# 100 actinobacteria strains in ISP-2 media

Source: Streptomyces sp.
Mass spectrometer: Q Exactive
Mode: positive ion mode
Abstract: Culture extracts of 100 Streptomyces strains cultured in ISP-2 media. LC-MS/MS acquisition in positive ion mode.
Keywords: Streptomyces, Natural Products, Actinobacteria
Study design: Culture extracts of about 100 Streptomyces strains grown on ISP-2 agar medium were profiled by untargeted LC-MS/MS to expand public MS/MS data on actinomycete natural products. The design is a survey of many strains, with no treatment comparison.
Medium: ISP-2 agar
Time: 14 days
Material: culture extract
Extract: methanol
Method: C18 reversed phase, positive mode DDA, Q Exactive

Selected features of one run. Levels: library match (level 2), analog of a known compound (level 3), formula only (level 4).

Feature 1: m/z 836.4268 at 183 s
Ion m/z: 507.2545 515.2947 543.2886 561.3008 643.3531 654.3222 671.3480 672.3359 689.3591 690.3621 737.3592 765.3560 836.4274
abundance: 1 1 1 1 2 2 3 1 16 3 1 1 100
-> Likely formula C39H59N9O10 ([M+Na]+, ion C39H59N9NaO10+). Class: Carboxylic acids and derivatives. This ion alone may not settle the call. Confidence 0.91.
Annotated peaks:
m/z 765.3560 C35H50N8NaO10+ (C4H9N lost)
m/z 836.4274 C39H59N9NaO10+ precursor

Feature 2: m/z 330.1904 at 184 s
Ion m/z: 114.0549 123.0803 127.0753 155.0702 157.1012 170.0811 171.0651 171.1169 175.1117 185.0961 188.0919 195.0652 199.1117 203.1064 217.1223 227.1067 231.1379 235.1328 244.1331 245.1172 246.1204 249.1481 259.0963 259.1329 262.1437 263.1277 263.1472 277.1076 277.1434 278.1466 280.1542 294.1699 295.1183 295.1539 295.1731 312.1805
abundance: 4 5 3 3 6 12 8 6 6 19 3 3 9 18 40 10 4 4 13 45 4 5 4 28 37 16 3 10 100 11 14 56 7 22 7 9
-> Likely formula C16H27NO6 ([M+H]+, ion C16H28NO6+). Confidence 0.84.
Annotated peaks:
m/z 123.0803 C8H11O+
m/z 157.1012 C12H13+
m/z 170.0811 C8H12NO3+
m/z 171.0651 C8H11O4+
m/z 171.1169 C13H15+
m/z 175.1117 C12H15O+
m/z 185.0961 C13H13O+
m/z 199.1117 C14H15O+
m/z 203.1064 C13H15O2+
m/z 217.1223 C14H17O2+
m/z 227.1067 C15H15O2+
m/z 231.1379 C15H19O2+ (CH9NO4 lost)
m/z 244.1331 C15H18NO2+ (CH10O4 lost)
m/z 245.1172 C15H17O3+ (CH11NO3 lost)
m/z 249.1481 C15H21O3+ (CH7NO3 lost)
m/z 259.1329 C16H19O3+ (H9NO3 lost)
m/z 262.1437 C15H20NO3+ (CH8O3 lost)
m/z 263.1277 C15H19O4+ (CH9NO2 lost)
m/z 277.1434 C16H21O4+ (2 H2O + NH3 lost)
m/z 280.1542 C15H22NO4+ (CH6O2 lost)
m/z 294.1699 C16H24NO4+ (2 H2O lost)
m/z 295.1539 C16H23O5+ (H2O + NH3 lost)
m/z 312.1805 C16H26NO5+ (H2O lost)

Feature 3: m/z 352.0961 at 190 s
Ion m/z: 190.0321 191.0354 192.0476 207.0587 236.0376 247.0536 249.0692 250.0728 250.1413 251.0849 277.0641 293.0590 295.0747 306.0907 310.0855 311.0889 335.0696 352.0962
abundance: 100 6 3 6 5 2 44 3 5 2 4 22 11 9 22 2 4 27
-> Likely formula C15H17N3O5S ([M+H]+, ion C15H18N3O5S+). Class: Carboxylic acids and derivatives. Confidence 0.92.
Annotated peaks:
m/z 190.0321 C10H8NOS+
m/z 207.0587 C10H11N2OS+
m/z 236.0376 C11H10NO3S+
m/z 249.0692 C12H13N2O2S+
m/z 293.0590 C13H13N2O4S+ (C2H5NO lost)
m/z 295.0747 C13H15N2O4S+ (C2H3NO lost)
m/z 306.0907 C14H16N3O3S+ (CH2O2 lost)
m/z 310.0855 C13H16N3O4S+ (C2H2O lost)
m/z 352.0962 C15H18N3O5S+ precursor

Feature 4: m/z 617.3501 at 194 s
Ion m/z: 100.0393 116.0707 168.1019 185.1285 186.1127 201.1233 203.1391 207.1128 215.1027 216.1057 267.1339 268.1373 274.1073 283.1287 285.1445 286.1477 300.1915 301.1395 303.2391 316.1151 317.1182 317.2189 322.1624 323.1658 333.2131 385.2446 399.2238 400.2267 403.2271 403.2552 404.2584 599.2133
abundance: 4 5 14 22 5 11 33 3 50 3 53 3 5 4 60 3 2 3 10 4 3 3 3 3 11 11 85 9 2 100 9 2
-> Likely formula C27H48N6O10 ([M+H]+, ion C27H49N6O10+). Confidence 0.97.
Annotated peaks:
m/z 100.0393 C4H6NO2+
m/z 116.0707 C5H10NO2+
m/z 168.1019 C9H14NO2+
m/z 185.1285 C9H17N2O2+
m/z 186.1127 C9H16NO3+
m/z 201.1233 C9H17N2O3+
m/z 203.1391 C9H19N2O3+
m/z 303.2391 C14H31N4O3+
m/z 333.2131 C14H29N4O5+
m/z 403.2552 C18H35N4O6+

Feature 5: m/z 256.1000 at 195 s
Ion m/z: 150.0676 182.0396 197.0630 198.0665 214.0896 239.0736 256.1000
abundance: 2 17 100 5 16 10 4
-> Likely formula C12H17NO3S ([M+H]+, ion C12H18NO3S+). Confidence 0.98.
Annotated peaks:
m/z 182.0396 C9H10O2S+•
m/z 197.0630 C10H13O2S+ (C2H5NO lost)
m/z 214.0896 C10H16NO2S+ (C2H2O lost)
m/z 239.0736 C12H15O3S+ (NH3 lost)
m/z 256.1000 C12H18NO3S+ precursor
Possible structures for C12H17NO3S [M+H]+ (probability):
COc1cc(CCNC(C)=O)cc(O)c1SC (in silico) 0.08
COc1c(O)cc(CCNC(C)=O)cc1SC (in silico) 0.03
something else 0.89

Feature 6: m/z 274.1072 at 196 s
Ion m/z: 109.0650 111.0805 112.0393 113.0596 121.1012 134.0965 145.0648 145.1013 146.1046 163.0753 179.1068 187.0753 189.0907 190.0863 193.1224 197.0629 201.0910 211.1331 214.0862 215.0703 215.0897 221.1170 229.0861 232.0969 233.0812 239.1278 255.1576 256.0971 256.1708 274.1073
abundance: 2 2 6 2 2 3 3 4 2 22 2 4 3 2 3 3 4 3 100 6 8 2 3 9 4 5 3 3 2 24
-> Composition C15H16NO4+; not identified further. Confidence 0.99.
Annotated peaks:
m/z 112.0393 C5H6NO2+
m/z 163.0753 C10H11O2+
m/z 214.0862 C13H12NO2+ (C2H4O2 lost)
m/z 215.0703 C13H11O3+ (C2H5NO lost)
m/z 232.0969 C13H14NO3+ (C2H2O lost)
m/z 274.1073 C15H16NO4+ precursor

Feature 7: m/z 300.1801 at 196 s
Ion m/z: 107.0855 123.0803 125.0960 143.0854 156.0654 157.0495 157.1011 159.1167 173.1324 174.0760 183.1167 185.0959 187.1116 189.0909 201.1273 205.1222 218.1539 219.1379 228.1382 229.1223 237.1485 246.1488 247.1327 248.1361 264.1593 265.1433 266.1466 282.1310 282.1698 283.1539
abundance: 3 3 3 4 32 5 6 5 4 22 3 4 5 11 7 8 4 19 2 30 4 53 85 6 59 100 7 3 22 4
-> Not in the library, but it fragments like Cycloheximide (CC1CC(C)C(=O)C(C(O)CC2CC(=O)N=C(O)C2)C1) offset by +18.0106 = +H2O. Ion formula C15H26NO5+. Treat the relationship as a lead only.
Annotated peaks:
m/z 107.0855 C8H11+
m/z 123.0803 C8H11O+
m/z 125.0960 C8H13O+
m/z 143.0854 C11H11+
m/z 156.0654 C7H10NO3+
m/z 157.1011 C12H13+
m/z 159.1167 C12H15+
m/z 173.1324 C13H17+
m/z 183.1167 C14H15+
m/z 185.0959 C13H13O+
m/z 187.1116 C13H15O+
m/z 189.0909 C12H13O2+
m/z 201.1273 C14H17O+ (CH9NO4 lost)
m/z 205.1222 C13H17O2+ (C2H9NO3 lost)
m/z 218.1539 C14H20NO+ (CH6O4 lost)
m/z 219.1379 C14H19O2+ (CH7NO3 lost)
m/z 228.1382 C15H18NO+ (H8O4 lost)
m/z 229.1223 C15H17O2+ (H9NO3 lost)
m/z 237.1485 C14H21O3+ (CH5NO2 lost)
m/z 246.1488 C15H20NO2+ (3 H2O lost)
m/z 247.1327 C15H19O3+ (2 H2O + NH3 lost)
m/z 264.1593 C15H22NO3+ (2 H2O lost)
m/z 265.1433 C15H21O4+ (H2O + NH3 lost)
m/z 282.1698 C15H24NO4+ (H2O lost)
m/z 283.1539 C15H23O5+ (NH3 lost)

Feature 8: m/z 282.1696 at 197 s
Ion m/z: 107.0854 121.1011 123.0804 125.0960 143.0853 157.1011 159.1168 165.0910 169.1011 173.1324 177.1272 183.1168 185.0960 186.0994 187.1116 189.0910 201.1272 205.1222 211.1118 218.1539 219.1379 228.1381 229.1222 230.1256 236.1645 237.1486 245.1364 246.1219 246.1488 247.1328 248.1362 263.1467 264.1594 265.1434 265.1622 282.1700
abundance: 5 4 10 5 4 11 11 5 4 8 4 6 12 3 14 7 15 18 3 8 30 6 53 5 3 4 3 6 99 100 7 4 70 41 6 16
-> [M+H]+, C15H23NO4, C1(C)CC(C)CC(C(O)CC2CC(=O)N=C(O)C2)C1=O, Cycloheximide [level 2] Co-elutes with 7, which gives this ion as a fragment: possibly formed in the source.
Annotated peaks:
m/z 107.0854 C8H11+
m/z 121.1011 C9H13+
m/z 123.0804 C8H11O+
m/z 125.0960 C8H13O+ from *C1CC(C)CC(C)C1=O
m/z 143.0853 C11H11+
m/z 157.1011 C12H13+
m/z 159.1168 C12H15+
m/z 165.0910 C10H13O2+
m/z 169.1011 C13H13+
m/z 173.1324 C13H17+
m/z 177.1272 C12H17O+
m/z 183.1168 C14H15+ (CH9NO4 lost)
m/z 185.0960 C13H13O+ (C2H11NO3 lost)
m/z 187.1116 C13H15O+ (C2H9NO3 lost)
m/z 189.0910 C12H13O2+ (C3H11NO2 lost)
m/z 201.1272 C14H17O+ (CH7NO3 lost)
m/z 205.1222 C13H17O2+ (C2H7NO2 lost)
m/z 211.1118 C15H15O+ (H9NO3 lost)
m/z 218.1539 C14H20NO+ (CH2O2 + H2O lost)
m/z 219.1379 C14H19O2+ (CH5NO2 lost)
m/z 228.1381 C15H18NO+ (3 H2O lost)
m/z 229.1222 C15H17O2+ (2 H2O + NH3 lost)
m/z 236.1645 C14H22NO2+ (CH2O2 lost)
m/z 237.1486 C14H21O3+ (CH3NO lost)
m/z 246.1488 C15H20NO2+ (2 H2O lost)
m/z 247.1328 C15H19O3+ (H2O + NH3 lost)
m/z 264.1594 C15H22NO3+ (H2O lost)
m/z 265.1434 C15H21O4+ (NH3 lost)
m/z 282.1700 C15H24NO4+ precursor

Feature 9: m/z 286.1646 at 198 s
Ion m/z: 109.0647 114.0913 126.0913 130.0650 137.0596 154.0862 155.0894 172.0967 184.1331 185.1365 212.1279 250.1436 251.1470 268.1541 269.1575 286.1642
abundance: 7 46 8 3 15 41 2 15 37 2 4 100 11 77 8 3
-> Likely formula C14H23NO5 ([M+H]+, ion C14H24NO5+). Confidence 0.95.
Annotated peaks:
m/z 109.0647 C7H9O+
m/z 114.0913 C6H12NO+
m/z 126.0913 C7H12NO+
m/z 137.0596 C8H9O2+
m/z 154.0862 C8H12NO2+
m/z 172.0967 C8H14NO3+
m/z 184.1331 C10H18NO2+
m/z 250.1436 C14H20NO3+ (2 H2O lost)
m/z 268.1541 C14H22NO4+ (H2O lost)
m/z 286.1642 C14H24NO5+ precursor
Possible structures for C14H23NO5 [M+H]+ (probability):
CCC=C(C)C(=O)NCC(=O)C(C)C(O)C(C)C(=O)O 0.18
something else 0.82

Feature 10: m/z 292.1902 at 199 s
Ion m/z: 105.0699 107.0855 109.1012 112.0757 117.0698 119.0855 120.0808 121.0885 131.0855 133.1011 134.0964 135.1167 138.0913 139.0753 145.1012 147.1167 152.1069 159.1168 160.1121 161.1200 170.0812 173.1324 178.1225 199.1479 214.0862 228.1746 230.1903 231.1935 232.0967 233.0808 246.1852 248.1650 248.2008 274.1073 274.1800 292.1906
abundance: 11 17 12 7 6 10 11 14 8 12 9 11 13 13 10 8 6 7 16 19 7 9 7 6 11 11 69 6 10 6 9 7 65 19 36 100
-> Likely formula C17H25NO3 ([M+H]+, ion C17H26NO3+). Confidence 0.72.
Annotated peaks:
m/z 105.0699 C8H9+
m/z 107.0855 C8H11+
m/z 109.1012 C8H13+
m/z 112.0757 C6H10NO+
m/z 117.0698 C9H9+
m/z 119.0855 C9H11+
m/z 120.0808 C8H10N+
m/z 121.0885 C8H11N+•
m/z 131.0855 C10H11+
m/z 133.1011 C10H13+
m/z 134.0964 C9H12N+
m/z 135.1167 C10H15+
m/z 138.0913 C8H12NO+
m/z 139.0753 C8H11O2+
m/z 145.1012 C11H13+
m/z 147.1167 C11H15+
m/z 152.1069 C9H14NO+
m/z 159.1168 C12H15+
m/z 160.1121 C11H14N+
m/z 161.1200 C11H15N+•
m/z 170.0812 C8H12NO3+
m/z 173.1324 C13H17+
m/z 178.1225 C11H16NO+
m/z 199.1479 C15H19+ (C2H7NO3 lost)
m/z 228.1746 C16H22N+ (CH2O2 + H2O lost)
m/z 230.1903 C16H24N+ (CH2O3 lost)
m/z 246.1852 C16H24NO+ (CH2O2 lost)
m/z 248.1650 C15H22NO2+ (C2H4O lost)
m/z 248.2008 C16H26NO+ (CO2 lost)
m/z 274.1800 C17H24NO2+ (H2O lost)
m/z 292.1906 C17H26NO3+ precursor
Possible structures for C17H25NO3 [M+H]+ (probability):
CC(C)C1C2C(=O)OC1C13OCCN1CC1CCC2C13C 0.06
2-Oxostenine, CCC1C2CCCCN3C(=O)CC(C4C(C)C(=O)OC14)C23 0.03
something else 0.91

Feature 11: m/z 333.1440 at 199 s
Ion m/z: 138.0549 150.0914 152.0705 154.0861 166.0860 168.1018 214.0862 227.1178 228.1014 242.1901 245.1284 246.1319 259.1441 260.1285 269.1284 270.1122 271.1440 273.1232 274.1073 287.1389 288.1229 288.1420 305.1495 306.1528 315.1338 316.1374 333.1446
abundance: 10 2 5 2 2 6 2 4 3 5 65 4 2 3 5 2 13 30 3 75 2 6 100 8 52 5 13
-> Likely formula C17H20N2O5 ([M+H]+, ion C17H21N2O5+). Confidence 0.79.
Annotated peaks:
m/z 138.0549 C7H8NO2+
m/z 152.0705 C8H10NO2+
m/z 168.1018 C9H14NO2+
m/z 245.1284 C14H17N2O2+ (C3H4O3 lost)
m/z 269.1284 C16H17N2O2+ (CH2O2 + H2O lost)
m/z 271.1440 C16H19N2O2+ (CH2O3 lost)
m/z 273.1232 C15H17N2O3+ (C2H4O2 lost)
m/z 287.1389 C16H19N2O3+ (CH2O2 lost)
m/z 305.1495 C16H21N2O4+ (CO lost)
m/z 315.1338 C17H19N2O4+ (H2O lost)
m/z 333.1446 C17H21N2O5+ precursor

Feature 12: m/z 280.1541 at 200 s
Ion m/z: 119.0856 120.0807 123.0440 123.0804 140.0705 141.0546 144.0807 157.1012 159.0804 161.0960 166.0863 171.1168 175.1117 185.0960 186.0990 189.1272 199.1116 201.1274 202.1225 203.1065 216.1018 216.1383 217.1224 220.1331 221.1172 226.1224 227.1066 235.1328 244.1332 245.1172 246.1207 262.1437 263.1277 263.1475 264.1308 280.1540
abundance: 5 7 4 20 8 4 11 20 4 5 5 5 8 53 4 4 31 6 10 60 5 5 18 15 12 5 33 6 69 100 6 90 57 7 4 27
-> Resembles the [M+H]+ spectrum of Cycloheximide (CC1CC(C)C(=O)C(C(O)CC2CC(=O)N=C(O)C2)C1, m/z 282.1700); the precursor differs by -H2. Likely C15H21NO4, observed as [M+H]+. Likely change: two fewer hydrogens (one more ring or double bond). Treat the relationship as a lead only.
Annotated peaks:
m/z 119.0856 C9H11+
m/z 123.0440 C7H7O2+
m/z 123.0804 C8H11O+
m/z 140.0705 C7H10NO2+
m/z 141.0546 C7H9O3+
m/z 157.1012 C12H13+
m/z 159.0804 C11H11O+
m/z 161.0960 C11H13O+
m/z 171.1168 C13H15+
m/z 175.1117 C12H15O+
m/z 185.0960 C13H13O+ (C2H9NO3 lost)
m/z 199.1116 C14H15O+ (CH7NO3 lost)
m/z 201.1274 C14H17O+ (CH5NO3 lost)
m/z 202.1225 C13H16NO+ (C2H6O3 lost)
m/z 203.1065 C13H15O2+ (C2H7NO2 lost)
m/z 216.1383 C14H18NO+ (CH2O2 + H2O lost)
m/z 217.1224 C14H17O2+ (CH5NO2 lost)
m/z 220.1331 C13H18NO2+ (C2H4O2 lost)
m/z 226.1224 C15H16NO+ (3 H2O lost)
m/z 227.1066 C15H15O2+ (2 H2O + NH3 lost)
m/z 235.1328 C14H19O3+ (CH3NO lost)
m/z 244.1332 C15H18NO2+ (2 H2O lost)
m/z 245.1172 C15H17O3+ (H2O + NH3 lost)
m/z 262.1437 C15H20NO3+ (H2O lost)
m/z 263.1277 C15H19O4+ (NH3 lost)
m/z 280.1540 C15H22NO4+ precursor

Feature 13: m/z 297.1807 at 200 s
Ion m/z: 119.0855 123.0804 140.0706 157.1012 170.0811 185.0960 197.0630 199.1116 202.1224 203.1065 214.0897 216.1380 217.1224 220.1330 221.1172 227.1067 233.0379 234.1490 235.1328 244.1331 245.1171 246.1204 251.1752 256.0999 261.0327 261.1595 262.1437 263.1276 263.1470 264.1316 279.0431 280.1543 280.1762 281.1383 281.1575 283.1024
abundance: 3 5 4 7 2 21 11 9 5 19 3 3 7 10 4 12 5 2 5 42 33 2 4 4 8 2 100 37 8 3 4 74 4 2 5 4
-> Likely formula C15H24N2O4 ([M+H]+, ion C15H25N2O4+). Confidence 0.81.
Annotated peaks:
m/z 123.0804 C8H11O+
m/z 157.1012 C12H13+
m/z 185.0960 C13H13O+
m/z 199.1116 C14H15O+ (CH10N2O3 lost)
m/z 202.1224 C13H16NO+ (C2H9NO3 lost)
m/z 203.1065 C13H15O2+ (C2H10N2O2 lost)
m/z 217.1224 C14H17O2+ (CH8N2O2 lost)
m/z 220.1330 C13H18NO2+ (C2H7NO2 lost)
m/z 221.1172 C13H17O3+ (C2H8N2O lost)
m/z 235.1328 C14H19O3+ (CH6N2O lost)
m/z 244.1331 C15H18NO2+ (2 H2O + NH3 lost)
m/z 262.1437 C15H20NO3+ (H2O + NH3 lost)
m/z 280.1543 C15H22NO4+ (NH3 lost)

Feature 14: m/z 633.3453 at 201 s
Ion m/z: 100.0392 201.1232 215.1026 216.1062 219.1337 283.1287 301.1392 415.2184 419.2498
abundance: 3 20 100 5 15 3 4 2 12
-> Likely formula C27H48N6O11 ([M+H]+, ion C27H49N6O11+). Class: Fatty Acyls. Confidence 0.97.
Annotated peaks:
m/z 201.1232 C9H17N2O3+
m/z 215.1026 C9H15N2O4+
m/z 219.1337 C9H19N2O4+
m/z 419.2498 C18H35N4O7+
Possible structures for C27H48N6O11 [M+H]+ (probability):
O=C(O)CCC(=O)NCCCCCN(O)C(=O)CCC(=O)NCCCCCN(O)C(=O)CCC(=O)NCCCCC[N+](=O)[O-] (in silico) 0.14
CC(=O)N(O)CCCNC(=O)CCC(=O)N(O)CCCCCNC(=O)CCC(=O)N(O)CCCCCNC(=O)CCC(=O)O (in silico) 0.03
something else 0.83

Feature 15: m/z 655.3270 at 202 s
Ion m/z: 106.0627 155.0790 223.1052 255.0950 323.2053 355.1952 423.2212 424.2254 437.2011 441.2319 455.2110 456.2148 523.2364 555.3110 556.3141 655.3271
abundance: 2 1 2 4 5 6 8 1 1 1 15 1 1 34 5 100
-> Likely formula C27H48N6O11 ([M+Na]+, ion C27H48N6NaO11+). Class: Fatty Acyls. Confidence 0.99.
Annotated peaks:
m/z 106.0627 C5H9NNa+
m/z 223.1052 C9H16N2NaO3+
m/z 655.3271 C27H48N6NaO11+ precursor

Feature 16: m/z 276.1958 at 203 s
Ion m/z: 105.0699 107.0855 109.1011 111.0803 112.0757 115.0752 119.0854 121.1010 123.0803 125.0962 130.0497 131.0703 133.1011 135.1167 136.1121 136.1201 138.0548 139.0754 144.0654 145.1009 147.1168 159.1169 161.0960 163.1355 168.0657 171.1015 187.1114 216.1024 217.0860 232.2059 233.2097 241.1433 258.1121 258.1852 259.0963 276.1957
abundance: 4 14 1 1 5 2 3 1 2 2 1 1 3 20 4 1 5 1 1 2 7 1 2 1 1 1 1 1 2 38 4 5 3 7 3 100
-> Composition C17H26NO2+; not identified further. Confidence 0.99.
Annotated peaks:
m/z 105.0699 C8H9+
m/z 107.0855 C8H11+
m/z 112.0757 C6H10NO+
m/z 115.0752 C6H11O2+
m/z 119.0854 C9H11+
m/z 123.0803 C8H11O+
m/z 125.0962 C8H13O+
m/z 133.1011 C10H13+
m/z 135.1167 C10H15+
m/z 136.1121 C9H14N+
m/z 138.0548 C7H8NO2+
m/z 145.1009 C11H13+
m/z 147.1168 C11H15+
m/z 161.0960 C11H13O+
m/z 232.2059 C16H26N+ (CO2 lost)
m/z 258.1852 C17H24NO+ (H2O lost)
m/z 276.1957 C17H26NO2+ precursor

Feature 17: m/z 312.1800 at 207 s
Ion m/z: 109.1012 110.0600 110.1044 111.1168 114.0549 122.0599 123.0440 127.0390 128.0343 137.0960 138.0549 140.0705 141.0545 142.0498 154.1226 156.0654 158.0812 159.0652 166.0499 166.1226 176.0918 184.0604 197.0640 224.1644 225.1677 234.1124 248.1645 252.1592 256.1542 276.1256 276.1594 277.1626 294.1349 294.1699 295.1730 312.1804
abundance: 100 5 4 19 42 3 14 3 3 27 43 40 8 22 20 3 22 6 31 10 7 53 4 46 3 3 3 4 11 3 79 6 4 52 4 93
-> Composition C16H26NO5+; not identified further. Confidence 0.99.
Annotated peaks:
m/z 109.1012 C8H13+
m/z 110.0600 C6H8NO+
m/z 111.1168 C8H15+
m/z 114.0549 C5H8NO2+
m/z 123.0440 C7H7O2+
m/z 137.0960 C9H13O+
m/z 138.0549 C7H8NO2+
m/z 140.0705 C7H10NO2+
m/z 141.0545 C7H9O3+
m/z 142.0498 C6H8NO3+
m/z 154.1226 C9H16NO+
m/z 158.0812 C7H12NO3+
m/z 159.0652 C7H11O4+
m/z 166.0499 C8H8NO3+
m/z 166.1226 C10H16NO+
m/z 176.0918 C7H14NO4+
m/z 184.0604 C8H10NO4+
m/z 224.1644 C13H22NO2+ (C3H4O3 lost)
m/z 256.1542 C13H22NO4+ (C3H4O lost)
m/z 276.1594 C16H22NO3+ (2 H2O lost)
m/z 294.1699 C16H24NO4+ (H2O lost)
m/z 312.1804 C16H26NO5+ precursor

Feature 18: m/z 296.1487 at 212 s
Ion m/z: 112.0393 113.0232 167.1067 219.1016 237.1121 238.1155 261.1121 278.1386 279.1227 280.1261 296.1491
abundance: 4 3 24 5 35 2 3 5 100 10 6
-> Composition C15H22NO5+; not identified further. Confidence 1.00.
Annotated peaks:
m/z 112.0393 C5H6NO2+
m/z 167.1067 C10H15O2+
m/z 219.1016 C13H15O3+ (C2H7NO2 lost)
m/z 237.1121 C13H17O4+ (C2H5NO lost)
m/z 278.1386 C15H20NO4+ (H2O lost)
m/z 279.1227 C15H19O5+ (NH3 lost)
m/z 296.1491 C15H22NO5+ precursor
